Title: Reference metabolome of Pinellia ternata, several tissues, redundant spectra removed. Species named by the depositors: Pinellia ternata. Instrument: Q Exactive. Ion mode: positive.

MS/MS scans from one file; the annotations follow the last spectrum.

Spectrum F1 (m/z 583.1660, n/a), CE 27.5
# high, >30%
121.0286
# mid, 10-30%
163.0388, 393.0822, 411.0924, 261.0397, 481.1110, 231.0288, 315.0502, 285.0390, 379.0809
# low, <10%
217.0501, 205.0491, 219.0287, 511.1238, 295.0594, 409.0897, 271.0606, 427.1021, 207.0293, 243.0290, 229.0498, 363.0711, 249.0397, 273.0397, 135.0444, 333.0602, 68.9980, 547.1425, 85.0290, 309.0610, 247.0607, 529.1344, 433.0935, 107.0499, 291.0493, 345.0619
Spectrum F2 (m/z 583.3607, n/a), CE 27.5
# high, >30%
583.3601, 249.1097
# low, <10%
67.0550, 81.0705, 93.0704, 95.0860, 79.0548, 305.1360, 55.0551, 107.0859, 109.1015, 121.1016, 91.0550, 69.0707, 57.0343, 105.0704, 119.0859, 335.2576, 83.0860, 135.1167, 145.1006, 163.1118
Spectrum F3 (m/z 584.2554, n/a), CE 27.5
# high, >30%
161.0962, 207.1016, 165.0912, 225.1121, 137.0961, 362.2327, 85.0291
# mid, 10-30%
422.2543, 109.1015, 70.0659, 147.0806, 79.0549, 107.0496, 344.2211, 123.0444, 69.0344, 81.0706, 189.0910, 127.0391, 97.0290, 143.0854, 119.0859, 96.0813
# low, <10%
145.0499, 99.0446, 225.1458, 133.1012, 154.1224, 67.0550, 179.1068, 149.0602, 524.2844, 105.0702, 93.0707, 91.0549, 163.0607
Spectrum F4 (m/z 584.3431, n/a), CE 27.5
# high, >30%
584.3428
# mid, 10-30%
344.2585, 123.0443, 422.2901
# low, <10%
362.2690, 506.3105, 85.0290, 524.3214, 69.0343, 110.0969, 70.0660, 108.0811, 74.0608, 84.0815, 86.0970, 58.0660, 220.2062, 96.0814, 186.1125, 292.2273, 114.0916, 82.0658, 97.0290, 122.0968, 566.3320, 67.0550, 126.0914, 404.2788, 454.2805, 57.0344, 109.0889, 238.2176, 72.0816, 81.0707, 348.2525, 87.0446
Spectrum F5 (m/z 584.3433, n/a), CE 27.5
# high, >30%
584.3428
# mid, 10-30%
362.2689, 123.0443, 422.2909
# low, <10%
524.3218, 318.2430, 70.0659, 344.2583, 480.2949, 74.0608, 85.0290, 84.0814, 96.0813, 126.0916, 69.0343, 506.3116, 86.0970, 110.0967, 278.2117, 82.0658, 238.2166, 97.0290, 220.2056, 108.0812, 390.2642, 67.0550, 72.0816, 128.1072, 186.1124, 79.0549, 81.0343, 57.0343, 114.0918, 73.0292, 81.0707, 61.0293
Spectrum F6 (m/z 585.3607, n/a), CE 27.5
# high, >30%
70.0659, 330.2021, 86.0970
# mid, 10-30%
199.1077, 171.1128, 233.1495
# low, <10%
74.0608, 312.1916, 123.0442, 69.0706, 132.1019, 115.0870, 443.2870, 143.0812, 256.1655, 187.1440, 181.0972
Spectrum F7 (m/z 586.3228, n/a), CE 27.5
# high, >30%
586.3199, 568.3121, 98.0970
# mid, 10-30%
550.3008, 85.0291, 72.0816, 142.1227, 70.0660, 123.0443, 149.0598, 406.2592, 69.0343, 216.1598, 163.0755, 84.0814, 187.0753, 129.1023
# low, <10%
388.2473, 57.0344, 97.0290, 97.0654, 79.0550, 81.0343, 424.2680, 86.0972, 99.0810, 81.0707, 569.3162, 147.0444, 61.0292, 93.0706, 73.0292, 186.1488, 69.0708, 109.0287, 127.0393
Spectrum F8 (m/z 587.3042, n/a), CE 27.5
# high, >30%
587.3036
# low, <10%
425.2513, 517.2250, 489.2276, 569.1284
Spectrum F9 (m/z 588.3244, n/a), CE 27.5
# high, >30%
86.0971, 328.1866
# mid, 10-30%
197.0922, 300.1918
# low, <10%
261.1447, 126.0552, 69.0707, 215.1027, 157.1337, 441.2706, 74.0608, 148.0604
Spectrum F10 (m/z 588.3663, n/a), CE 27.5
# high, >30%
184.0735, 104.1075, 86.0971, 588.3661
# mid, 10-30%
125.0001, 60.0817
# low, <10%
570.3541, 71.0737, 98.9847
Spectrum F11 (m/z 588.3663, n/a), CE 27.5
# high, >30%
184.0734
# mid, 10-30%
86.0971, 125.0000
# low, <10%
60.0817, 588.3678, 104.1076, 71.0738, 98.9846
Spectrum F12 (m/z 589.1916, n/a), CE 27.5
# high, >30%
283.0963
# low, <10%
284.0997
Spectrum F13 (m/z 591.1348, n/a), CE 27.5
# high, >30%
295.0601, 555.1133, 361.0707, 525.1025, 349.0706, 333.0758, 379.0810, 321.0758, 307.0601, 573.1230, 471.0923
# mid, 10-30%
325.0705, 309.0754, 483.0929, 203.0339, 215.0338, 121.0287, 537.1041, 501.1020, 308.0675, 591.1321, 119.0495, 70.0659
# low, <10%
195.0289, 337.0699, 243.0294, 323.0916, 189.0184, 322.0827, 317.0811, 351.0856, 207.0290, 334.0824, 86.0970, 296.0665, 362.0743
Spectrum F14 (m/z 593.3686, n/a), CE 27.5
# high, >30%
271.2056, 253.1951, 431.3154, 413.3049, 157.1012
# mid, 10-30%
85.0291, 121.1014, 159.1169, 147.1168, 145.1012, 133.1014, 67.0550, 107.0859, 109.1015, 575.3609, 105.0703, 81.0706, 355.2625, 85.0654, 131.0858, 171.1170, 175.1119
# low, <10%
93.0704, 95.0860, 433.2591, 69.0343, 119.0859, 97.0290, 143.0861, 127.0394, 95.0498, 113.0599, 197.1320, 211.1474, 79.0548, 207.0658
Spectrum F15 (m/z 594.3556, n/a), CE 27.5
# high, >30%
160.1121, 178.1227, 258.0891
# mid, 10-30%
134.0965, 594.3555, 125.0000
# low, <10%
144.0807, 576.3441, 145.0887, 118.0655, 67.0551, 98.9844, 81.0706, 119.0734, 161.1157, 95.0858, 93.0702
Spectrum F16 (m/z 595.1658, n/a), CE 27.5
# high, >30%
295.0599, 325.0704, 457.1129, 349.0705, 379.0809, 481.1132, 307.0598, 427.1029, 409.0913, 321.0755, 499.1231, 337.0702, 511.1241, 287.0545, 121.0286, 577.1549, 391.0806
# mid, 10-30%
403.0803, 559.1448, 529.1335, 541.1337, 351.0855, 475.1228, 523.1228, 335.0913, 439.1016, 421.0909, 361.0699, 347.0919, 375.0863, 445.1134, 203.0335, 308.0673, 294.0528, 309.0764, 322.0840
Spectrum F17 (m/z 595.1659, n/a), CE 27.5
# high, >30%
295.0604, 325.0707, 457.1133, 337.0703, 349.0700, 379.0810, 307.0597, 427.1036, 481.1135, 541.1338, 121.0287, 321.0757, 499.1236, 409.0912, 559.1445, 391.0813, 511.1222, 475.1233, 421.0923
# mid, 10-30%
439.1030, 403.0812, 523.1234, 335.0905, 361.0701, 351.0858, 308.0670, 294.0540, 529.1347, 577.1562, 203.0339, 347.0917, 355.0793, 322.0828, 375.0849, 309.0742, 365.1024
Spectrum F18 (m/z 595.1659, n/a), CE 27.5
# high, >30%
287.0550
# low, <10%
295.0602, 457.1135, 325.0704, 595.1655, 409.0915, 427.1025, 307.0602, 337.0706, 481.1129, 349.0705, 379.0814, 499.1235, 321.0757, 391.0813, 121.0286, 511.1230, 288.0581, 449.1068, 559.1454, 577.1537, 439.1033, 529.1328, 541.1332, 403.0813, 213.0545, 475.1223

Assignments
F1 (583.1660): Likely formula C26H30O15 ([M+H]+, ion C26H31O15+).
Assigned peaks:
  529.1344 C26H25O12+ loss of 3 H2O
  511.1238 C26H23O11+ loss of H8O4
  433.0935 C24H17O8+
  411.0924 C18H19O11+
  393.0822 C18H17O10+
  363.0711 C17H15O9+
  345.0619 C17H13O8+
  333.0602 C16H13O8+
  315.0502 C16H11O7+
  309.0610 C14H13O8+
  291.0493 C14H11O7+
  285.0390 C15H9O6+
  273.0397 C14H9O6+
  271.0606 C15H11O5+
  261.0397 C13H9O6+
  249.0397 C12H9O6+
  247.0607 C13H11O5+
  243.0290 C13H7O5+
  231.0288 C12H7O5+
  229.0498 C13H9O4+
  219.0287 C11H7O5+
  217.0501 C12H9O4+
  207.0293 C10H7O5+
  205.0491 C11H9O4+
  163.0388 C9H7O3+
  135.0444 C8H7O2+
  121.0286 C7H5O2+
  107.0499 C7H7O+
  85.0290 C4H5O2+
  68.9980 C3HO2+
Candidates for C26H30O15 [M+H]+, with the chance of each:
  O=C(CC(=O)c1c(O)c(C2OCC(O)C(O)C2O)c(O)c(C2OC(CO)C(O)C(O)C2O)c1O)c1ccc(O)cc1: 12%
  other: 88%
F2 (583.3607): Likely formula C33H52O7 ([M+Na]+, ion C33H52NaO7+). Confidence 0.91.
Assigned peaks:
  583.3601 precursor
  305.1360 C15H22NaO5+
  249.1097 C12H18NaO4+
  121.1016 C9H13+
  109.1015 C8H13+
  107.0859 C8H11+
  95.0860 C7H11+
  93.0704 C7H9+
  91.0550 C7H7+
  81.0705 C6H9+
  79.0548 C6H7+
  67.0550 C5H7+
  55.0551 C4H7+
F3 (584.2554): Composition C24H42NO15+; not identified further. Confidence 1.00.
Assigned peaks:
  362.2327 C21H32NO4+
  225.1121 C12H17O4+
  207.1016 C12H15O3+
  189.0910 C12H13O2+
  179.1068 C11H15O2+
  165.0912 C10H13O2+
  163.0607 C6H11O5+
  161.0962 C11H13O+
  154.1224 C9H16NO+
  149.0602 C9H9O2+
  147.0806 C10H11O+
  145.0499 C6H9O4+
  143.0854 C11H11+
  137.0961 C9H13O+
  133.1012 C10H13+
  127.0391 C6H7O3+
  123.0444 C7H7O2+
  119.0859 C9H11+
  109.1015 C8H13+
  107.0496 C7H7O+
  105.0702 C8H9+
  99.0446 C5H7O2+
  97.0290 C5H5O2+
  93.0707 C7H9+
  91.0549 C7H7+
  85.0291 C4H5O2+
  81.0706 C6H9+
  79.0549 C6H7+
  69.0344 C4H5O+
  67.0550 C5H7+
F4 (584.3431): Likely formula C30H49NO10 ([M+H]+, ion C30H50NO10+).
Assigned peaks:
  584.3428 precursor
  566.3320 C30H48NO9+ loss of H2O
  524.3214 C28H46NO8+ loss of C2H4O2
  506.3105 C28H44NO7+ loss of C2H6O3
  454.2805 C24H40NO7+
  422.2901 C24H40NO5+
  404.2788 C24H38NO4+
  362.2690 C22H36NO3+
  344.2585 C22H34NO2+
  292.2273 C18H30NO2+
  238.2176 C15H28NO+
  220.2062 C15H26N+
  186.1125 C9H16NO3+
  126.0914 C7H12NO+
  123.0443 C7H7O2+
  122.0968 C8H12N+
  114.0916 C6H12NO+
  110.0969 C7H12N+
  108.0811 C7H10N+
  97.0290 C5H5O2+
  96.0814 C6H10N+
  87.0446 C4H7O2+
  86.0970 C5H12N+
  85.0290 C4H5O2+
  84.0815 C5H10N+
  82.0658 C5H8N+
  81.0707 C6H9+
  74.0608 C3H8NO+
  72.0816 C4H10N+
  70.0660 C4H8N+
  69.0343 C4H5O+
  67.0550 C5H7+
  58.0660 C3H8N+
  57.0344 C3H5O+
F5 (584.3433): Composition C30H50NO10+; not identified further. Confidence 0.99.
Assigned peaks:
  584.3428 precursor
  524.3218 C28H46NO8+ loss of C2H4O2
  506.3116 C28H44NO7+ loss of C2H6O3
  480.2949 C26H42NO7+
  422.2909 C24H40NO5+
  390.2642 C23H36NO4+
  362.2689 C22H36NO3+
  344.2583 C22H34NO2+
  318.2430 C20H32NO2+
  278.2117 C17H28NO2+
  238.2166 C15H28NO+
  220.2056 C15H26N+
  186.1124 C9H16NO3+
  128.1072 C7H14NO+
  126.0916 C7H12NO+
  123.0443 C7H7O2+
  114.0918 C6H12NO+
  110.0967 C7H12N+
  108.0812 C7H10N+
  97.0290 C5H5O2+
  96.0813 C6H10N+
  86.0970 C5H12N+
  85.0290 C4H5O2+
  84.0814 C5H10N+
  82.0658 C5H8N+
  81.0707 C6H9+
  81.0343 C5H5O+
  79.0549 C6H7+
  74.0608 C3H8NO+
  73.0292 C3H5O2+
  72.0816 C4H10N+
  70.0659 C4H8N+
  69.0343 C4H5O+
  67.0550 C5H7+
  61.0293 C2H5O2+
  57.0343 C3H5O+
F6 (585.3607): Likely formula C27H48N6O8 ([M+H]+, ion C27H49N6O8+). Class: Polypeptides.
Assigned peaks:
  330.2021 C15H28N3O5+
  312.1916 C15H26N3O4+
  233.1495 C10H21N2O4+
  199.1077 C9H15N2O3+
  171.1128 C8H15N2O2+
  123.0442 C7H7O2+
  86.0970 C5H12N+
  74.0608 C3H8NO+
  70.0659 C4H8N+
  69.0706 C5H9+
F7 (586.3228): Ion formula probably C29H48NO11+.
Assigned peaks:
  586.3199 precursor
  568.3121 C29H46NO10+ loss of H2O
  550.3008 C29H44NO9+ loss of 2 H2O
  406.2592 C23H36NO5+
  216.1598 C11H22NO3+
  187.0753 C12H11O2+
  186.1488 C10H20NO2+
  163.0755 C10H11O2+
  149.0598 C9H9O2+
  147.0444 C9H7O2+
  142.1227 C8H16NO+
  127.0393 C6H7O3+
  123.0443 C7H7O2+
  109.0287 C6H5O2+
  99.0810 C6H11O+
  98.0970 C6H12N+
  97.0654 C6H9O+
  97.0290 C5H5O2+
  93.0706 C7H9+
  86.0972 C5H12N+
  85.0291 C4H5O2+
  84.0814 C5H10N+
  81.0707 C6H9+
  81.0343 C5H5O+
  79.0550 C6H7+
  73.0292 C3H5O2+
  72.0816 C4H10N+
  70.0660 C4H8N+
  69.0708 C5H9+
  69.0343 C4H5O+
  61.0292 C2H5O2+
  57.0344 C3H5O+
F8 (587.3042): Composition C27H48NaO12+; not identified further. Confidence 0.96.
Assigned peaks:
  587.3036 precursor
  517.2250 C22H38NaO12+ loss of C5H10
  425.2513 C21H38NaO7+
Candidates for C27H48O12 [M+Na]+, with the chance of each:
  Dendronobiloside a, CC(C)C1CCC2(C)C(COC3OC(CO)C(O)C(O)C3O)CCC2C1COC1OC(CO)C(O)C(O)C1O: 21%
  other: 79%
F9 (588.3244): Likely formula C26H45N5O10 ([M+H]+, ion C26H46N5O10+). Class: Carboxylic acids and derivatives.
Assigned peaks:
  328.1866 C15H26N3O5+
  300.1918 C14H26N3O4+
  261.1447 C11H21N2O5+
  215.1027 C9H15N2O4+
  197.0922 C9H13N2O3+
  157.1337 C8H17N2O+
  126.0552 C6H8NO2+
  86.0971 C5H12N+
  69.0707 C5H9+
Candidates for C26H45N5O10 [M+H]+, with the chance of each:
  CCC(C)C(NC(=O)C(C)NC(=O)C(NC(C)=O)C(C)O)C(=O)NC(C(=O)NC(CCC(=O)O)C(=O)O)C(C)CC (in silico): 15%
  other: 85%
F10 (588.3663): Lipid PC 22:3 (C30H54NO8P, [M+H]+); chains and positions are not fixed.
Assigned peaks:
  588.3661 precursor
  184.0735 C5H15NO4P+
  125.0001 C2H6O4P+
  104.1075 C5H14NO+
  86.0971 C5H12N+
  60.0817 C3H10N+
F11 (588.3663): Lipid PC 22:3 (C30H54NO8P, [M+H]+); chains and positions are not fixed. Confidence 0.93.
Assigned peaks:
  588.3678 precursor
  184.0734 C5H15NO4P+
  125.0000 C2H6O4P+
  86.0971 C5H12N+
  60.0817 C3H10N+
F12 (589.1916): Composition C29H33O13+; not identified further. Confidence 0.93.
Assigned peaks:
  283.0963 C17H15O4+
F13 (591.1348): C27H27O15+ fits the precursor and fragments; [M+H]+ of C27H26O15. Structure not assigned.
Assigned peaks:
  591.1321 precursor
  573.1230 C27H25O14+ loss of H2O
  555.1133 C27H23O13+ loss of 2 H2O
  537.1041 C27H21O12+ loss of 3 H2O
  525.1025 C26H21O12+ loss of CH6O3
  501.1020 C24H21O12+ loss of C3H6O3
  483.0929 C24H19O11+
  471.0923 C23H19O11+
  379.0810 C21H15O7+
  361.0707 C21H13O6+
  351.0856 C20H15O6+
  349.0706 C20H13O6+
  333.0758 C20H13O5+
  325.0705 C18H13O6+
  323.0916 C19H15O5+
  321.0758 C19H13O5+
  317.0811 C20H13O4+
  309.0754 C18H13O5+
  308.0675 C18H12O5+•
  307.0601 C18H11O5+
  295.0601 C17H11O5+
  243.0294 C13H7O5+
  215.0338 C12H7O4+
  207.0290 C10H7O5+
  203.0339 C11H7O4+
  195.0289 C9H7O5+
  121.0287 C7H5O2+
  119.0495 C8H7O+
F14 (593.3686): Composition C33H53O9+; not identified further. Class: Steroids and steroid derivatives. Confidence 1.00.
Assigned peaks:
  433.2591 C25H37O6+
  431.3154 C27H43O4+
  413.3049 C27H41O3+
  355.2625 C24H35O2+
  271.2056 C19H27O+
  253.1951 C19H25+
  211.1474 C16H19+
  207.0658 C11H11O4+
  197.1320 C15H17+
  175.1119 C12H15O+
  171.1170 C13H15+
  159.1169 C12H15+
  157.1012 C12H13+
  147.1168 C11H15+
  145.1012 C11H13+
  143.0861 C11H11+
  133.1014 C10H13+
  131.0858 C10H11+
  127.0394 C6H7O3+
  121.1014 C9H13+
  119.0859 C9H11+
  113.0599 C6H9O2+
  109.1015 C8H13+
  107.0859 C8H11+
  105.0703 C8H9+
  97.0290 C5H5O2+
  95.0860 C7H11+
  95.0498 C6H7O+
  93.0704 C7H9+
  85.0654 C5H9O+
  85.0291 C4H5O2+
  81.0706 C6H9+
  79.0548 C6H7+
  69.0343 C4H5O+
  67.0550 C5H7+
F15 (594.3556): Formula C32H52NO7P ([M+H]+), rings plus double bonds: 8. No structure assigned.
Assigned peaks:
  594.3555 precursor
  576.3441 C32H51NO6P+ loss of H2O
  258.0891 C11H17NO4P+
  178.1227 C11H16NO+
  160.1121 C11H14N+
  144.0807 C10H10N+
  134.0965 C9H12N+
  125.0000 C2H6O4P+
F16 (595.1658): [M+H]+ of Vicenin 2 (C27H30O15); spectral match. O=c1cc(-c2ccc(O)cc2)oc2c(C3OC(CO)C(O)C(O)C3O)c(O)c(C3OC(CO)C(O)C(O)C3O)c(O)c12. Compound class: Phenylpropanoids and polyketides > Flavonoids.
Assigned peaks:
  577.1549 C27H29O14+ loss of H2O
  559.1448 C27H27O13+ loss of 2 H2O
  541.1337 C27H25O12+ loss of 3 H2O
  529.1335 C26H25O12+ loss of CH6O3
  523.1228 C27H23O11+ loss of H8O4
  511.1241 C26H23O11+ loss of CH8O4
  499.1231 C25H23O11+ loss of C2H8O4
  481.1132 C25H21O10+
  475.1228 C23H23O11+
  457.1129 C23H21O10+
  427.1029 C22H19O9+
  337.0702 C19H13O6+
  335.0913 C20H15O5+
  325.0704 C18H13O6+
  322.0840 C19H14O5+•
  321.0755 C19H13O5+
  309.0764 C18H13O5+
  308.0673 C18H12O5+•
  307.0598 C18H11O5+
  295.0599 C17H11O5+
  294.0528 C17H10O5+•
  287.0545 C15H11O6+
  203.0335 C11H7O4+
  121.0286 C7H5O2+
F17 (595.1659): [M+H]+, C27H30O15, O=c1cc(-c2ccc(O)cc2)oc2c(C3OC(CO)C(O)C(O)C3O)c(O)c(C3OC(CO)C(O)C(O)C3O)c(O)c12, Vicenin 2 [level 2]. Compound class: Flavonoids.
Assigned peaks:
  577.1562 C27H29O14+ loss of H2O
  559.1445 C27H27O13+ loss of 2 H2O
  541.1338 C27H25O12+ loss of 3 H2O
  529.1347 C26H25O12+ loss of CH6O3
  523.1234 C27H23O11+ loss of H8O4
  499.1236 C25H23O11+ loss of C2H8O4
  481.1135 C25H21O10+
  475.1233 C23H23O11+
  457.1133 C23H21O10+
  427.1036 C22H19O9+
  365.1024 C21H17O6+
  351.0858 C20H15O6+
  337.0703 C19H13O6+
  325.0707 C18H13O6+
  321.0757 C19H13O5+
  307.0597 C18H11O5+
  295.0604 C17H11O5+
  203.0339 C11H7O4+
  121.0287 C7H5O2+
F18 (595.1659): Composition C27H31O15+; not identified further.
Assigned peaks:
  595.1655 precursor
  481.1129 C25H21O10+
  457.1135 C23H21O10+
  427.1025 C22H19O9+
  337.0706 C19H13O6+
  325.0704 C18H13O6+
  307.0602 C18H11O5+
  295.0602 C17H11O5+
  287.0550 C15H11O6+
